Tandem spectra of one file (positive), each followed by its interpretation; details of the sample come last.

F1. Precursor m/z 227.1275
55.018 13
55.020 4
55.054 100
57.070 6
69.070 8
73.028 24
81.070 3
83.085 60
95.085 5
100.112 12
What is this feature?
Main product ions: 83.085 C6H11+, 73.028 C3H5O2+, 69.070 C5H9+, 57.070 C4H9+, 55.054 C4H7+, 55.018 C3H3O+. Likely formula C12H18O4 ([M+H]+, ion C12H19O4+). Confidence 0.97. RT 42.3 min.
Structure candidates for C12H18O4 [M+H]+, most likely first: 1,6-Bis(acryloyloxy)hexane, C=CC(=O)OCCCCCCOC(=O)C=C: 0.48; (3-methyl-5-prop-2-enoyloxypentyl) prop-2-enoate, C=CC(=O)OCCC(C)CCOC(=O)C=C: 0.07; 2-prop-2-enoyloxyhexyl prop-2-enoate, C=CC(=O)OCC(CCCC)OC(=O)C=C: 0.04; 5-prop-2-enoyloxyhexyl prop-2-enoate, C=CC(=O)OCCCCC(C)OC(=O)C=C: 0.04; not listed: 0.37

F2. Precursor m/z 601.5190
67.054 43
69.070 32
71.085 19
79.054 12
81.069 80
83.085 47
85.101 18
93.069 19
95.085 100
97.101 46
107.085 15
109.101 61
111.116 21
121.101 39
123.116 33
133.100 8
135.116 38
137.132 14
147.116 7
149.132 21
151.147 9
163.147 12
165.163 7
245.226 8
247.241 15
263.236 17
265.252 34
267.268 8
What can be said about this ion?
Fragment formulas: 109.101 C8H13+, 95.085 C7H11+, 83.085 C6H11+, 81.069 C6H9+. The ion is C39H69O4+. Likely class: Glycerolipids. Confidence 1.00. RT 42.3 min.

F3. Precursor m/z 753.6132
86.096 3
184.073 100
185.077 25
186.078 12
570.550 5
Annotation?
Not annotated. RT 42.3 min.

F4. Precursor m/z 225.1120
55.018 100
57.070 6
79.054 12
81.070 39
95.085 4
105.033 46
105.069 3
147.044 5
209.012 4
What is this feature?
Fragments: 105.033 C7H5O+, 55.018 C3H3O+. The ion is C12H17O4+. Confidence 0.99. RT 42.3 min.

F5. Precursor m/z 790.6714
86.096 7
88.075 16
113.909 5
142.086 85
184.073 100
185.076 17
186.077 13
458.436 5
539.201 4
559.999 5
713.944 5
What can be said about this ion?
Assigned ions: 184.073 C5H15NO4P+, 142.086 C7H12NO2+. Level 3: PC O-37:0 | C45H92NO7P | [M+H]+. Only the total of carbons and double bonds is known. RT 42.4 min.

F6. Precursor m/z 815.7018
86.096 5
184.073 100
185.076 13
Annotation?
Peaks explained: 184.073 C5H15NO4P+, 86.096 C5H12N+. Fragments are those of a sphingomyelin. Mass fits SM 42:1;O2, C47H95N2O6P, as [M+H]+. RT 42.4 min.

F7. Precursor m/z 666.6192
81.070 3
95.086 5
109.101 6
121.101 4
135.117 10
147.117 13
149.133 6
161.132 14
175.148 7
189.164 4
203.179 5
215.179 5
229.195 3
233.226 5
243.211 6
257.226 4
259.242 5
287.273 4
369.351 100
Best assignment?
Fragment formulas: 369.351 C27H45+, 161.132 C12H17+. Lipid: CE 18:2 (C45H76O2, [M+NH4]+). Double-bond position and branching are not determined. RT 42.4 min.

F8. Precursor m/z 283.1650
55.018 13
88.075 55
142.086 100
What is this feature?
Fragment formulas: 142.086 C7H12NO2+, 88.075 C4H10NO+. Ion formula probably C14H23N2O4+. Confidence 0.74. RT 42.4 min.

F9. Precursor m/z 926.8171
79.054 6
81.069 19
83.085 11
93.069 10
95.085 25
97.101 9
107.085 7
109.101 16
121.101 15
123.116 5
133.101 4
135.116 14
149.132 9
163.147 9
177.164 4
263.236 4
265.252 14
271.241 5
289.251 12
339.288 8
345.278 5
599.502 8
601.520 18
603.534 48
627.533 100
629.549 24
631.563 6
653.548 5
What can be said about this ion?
Assigned ions: 627.533 C41H71O4+, 603.534 C39H71O4+. triacylglycerol; TG 56:5; C59H104O6; [M+NH4]+. Only the total of carbons and double bonds is known. RT 42.4 min.

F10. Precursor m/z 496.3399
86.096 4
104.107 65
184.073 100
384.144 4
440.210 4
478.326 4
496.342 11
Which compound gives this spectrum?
Main product ions: 184.073 C5H15NO4P+, 104.107 C5H14NO+, 86.096 C5H12N+. lysophosphatidylcholine; LPC 16:0; C24H50NO7P; [M+H]+. RT 42.4 min.

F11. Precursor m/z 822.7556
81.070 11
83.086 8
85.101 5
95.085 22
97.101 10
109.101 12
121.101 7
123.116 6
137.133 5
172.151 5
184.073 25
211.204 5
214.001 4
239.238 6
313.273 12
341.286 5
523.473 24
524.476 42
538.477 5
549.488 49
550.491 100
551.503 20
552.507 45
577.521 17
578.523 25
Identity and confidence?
Main product ions: 549.488 C35H65O4+, 95.085 C7H11+. Level 3: TG 48:1 | C51H96O6 | [M+NH4]+. Only the total of carbons and double bonds is known. RT 42.4 min.

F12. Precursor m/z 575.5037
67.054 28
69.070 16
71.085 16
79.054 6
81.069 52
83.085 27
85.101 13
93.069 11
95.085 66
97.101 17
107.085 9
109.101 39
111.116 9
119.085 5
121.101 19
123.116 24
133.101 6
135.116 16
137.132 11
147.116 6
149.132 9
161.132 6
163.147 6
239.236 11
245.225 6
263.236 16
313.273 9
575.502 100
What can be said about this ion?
Assigned ions: 123.116 C9H15+, 109.101 C8H13+, 95.085 C7H11+, 83.085 C6H11+, 81.069 C6H9+, 67.054 C5H7+. The ion is C37H67O4+. Likely class: Glycerolipids. Confidence 1.00. RT 42.5 min.

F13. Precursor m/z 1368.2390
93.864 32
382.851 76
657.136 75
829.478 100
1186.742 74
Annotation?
No confident match or formula. RT 42.5 min.

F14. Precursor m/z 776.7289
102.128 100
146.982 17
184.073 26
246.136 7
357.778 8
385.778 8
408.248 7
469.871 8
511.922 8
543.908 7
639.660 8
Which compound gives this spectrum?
Unknown. RT 42.5 min.

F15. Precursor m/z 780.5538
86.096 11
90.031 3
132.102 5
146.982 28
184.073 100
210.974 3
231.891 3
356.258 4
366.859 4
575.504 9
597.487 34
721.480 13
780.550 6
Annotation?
Assigned ions: 597.487 C39H65O4+, 146.982 C2H5NaO4P+. The ion is C42H80NNaO8P+. Confidence 0.99. RT 42.5 min.

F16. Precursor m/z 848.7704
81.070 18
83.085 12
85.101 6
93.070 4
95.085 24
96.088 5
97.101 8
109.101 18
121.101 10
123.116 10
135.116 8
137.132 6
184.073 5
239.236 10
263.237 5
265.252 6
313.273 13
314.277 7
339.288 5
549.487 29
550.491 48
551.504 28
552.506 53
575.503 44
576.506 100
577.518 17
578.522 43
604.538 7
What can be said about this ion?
Peaks explained: 575.503 C37H67O4+, 551.504 C35H67O4+, 549.487 C35H65O4+, 109.101 C8H13+, 95.085 C7H11+, 81.070 C6H9+. [M+NH4]+ of TG 50:2, C53H98O6 (rule-based lipid annotation). Only the total of carbons and double bonds is known. RT 42.5 min.

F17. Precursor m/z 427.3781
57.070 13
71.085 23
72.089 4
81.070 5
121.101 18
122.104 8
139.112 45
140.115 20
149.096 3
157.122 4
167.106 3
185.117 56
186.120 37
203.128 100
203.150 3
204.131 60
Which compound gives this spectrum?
Likely formula C26H50O4 ([M+H]+, ion C26H51O4+). Likely class: Fatty Acyls. Confidence 0.99. RT 42.5 min.
Structure candidates for C26H50O4 [M+H]+, most likely first: bis (2ethylhexyl) sebacate, CCCCC(CC)COC(=O)CCCCCCCCC(=O)OCC(CC)CCCC: 0.10; Dioctyl sebacate, CCCCCCCCOC(=O)CCCCCCCCC(=O)OCCCCCCCC: 0.10; bis(6-methylheptyl) decanedioate, CC(C)CCCCCOC(=O)CCCCCCCCC(=O)OCCCCCC(C)C: 0.03; not listed: 0.77

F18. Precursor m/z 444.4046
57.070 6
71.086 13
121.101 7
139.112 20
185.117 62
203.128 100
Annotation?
Assigned ions: 203.128 C10H19O4+, 185.117 C10H17O3+. The ion is C26H54NO4+. Likely class: Fatty Acyls. Confidence 1.00. RT 42.5 min.

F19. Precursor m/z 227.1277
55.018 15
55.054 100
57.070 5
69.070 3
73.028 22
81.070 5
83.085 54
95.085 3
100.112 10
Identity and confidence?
The ion is C12H19O4+. Confidence 1.00. RT 42.5 min.

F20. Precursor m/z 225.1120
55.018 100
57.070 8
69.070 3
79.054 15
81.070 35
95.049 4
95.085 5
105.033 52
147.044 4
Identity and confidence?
Fragment formulas: 105.033 C7H5O+, 95.085 C7H11+, 81.070 C6H9+, 79.054 C6H7+, 57.070 C4H9+, 55.018 C3H3O+. The ion is C12H17O4+. Confidence 0.99. RT 42.5 min.

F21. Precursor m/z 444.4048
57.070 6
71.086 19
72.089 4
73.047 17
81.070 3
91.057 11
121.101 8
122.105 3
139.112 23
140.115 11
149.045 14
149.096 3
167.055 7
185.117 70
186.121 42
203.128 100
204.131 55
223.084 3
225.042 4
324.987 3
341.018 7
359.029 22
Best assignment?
Fragments: 203.128 C10H19O4+, 185.117 C10H17O3+, 139.112 C9H15O+, 71.086 C5H11+. Likely formula C26H50O4 ([M+NH4]+, ion C26H54NO4+). Likely class: Fatty Acyls. Confidence 0.98. RT 42.5 min.
Structure candidates for C26H50O4 [M+NH4]+, most likely first: bis (2ethylhexyl) sebacate, CCCCC(CC)COC(=O)CCCCCCCCC(=O)OCC(CC)CCCC: 0.30; Dioctyl sebacate, CCCCCCCCOC(=O)CCCCCCCCC(=O)OCCCCCCCC: 0.07; not listed: 0.63

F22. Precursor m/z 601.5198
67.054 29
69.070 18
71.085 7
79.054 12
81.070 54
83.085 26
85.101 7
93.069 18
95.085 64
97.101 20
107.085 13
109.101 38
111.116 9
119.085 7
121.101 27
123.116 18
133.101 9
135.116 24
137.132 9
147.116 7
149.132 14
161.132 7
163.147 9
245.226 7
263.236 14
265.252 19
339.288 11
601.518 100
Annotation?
Fragments: 121.101 C9H13+, 109.101 C8H13+, 95.085 C7H11+, 83.085 C6H11+, 81.070 C6H9+, 67.054 C5H7+. The ion is C39H69O4+. Likely class: Glycerolipids. Confidence 0.99. RT 42.5 min.

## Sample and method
Organism: Homo sapiens
Mass spectrometer: Orbitrap Eclipse
Material: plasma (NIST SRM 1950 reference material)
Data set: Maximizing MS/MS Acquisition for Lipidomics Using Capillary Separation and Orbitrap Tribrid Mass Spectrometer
Keywords: lipidomics, nanoLC, tribrid instrument
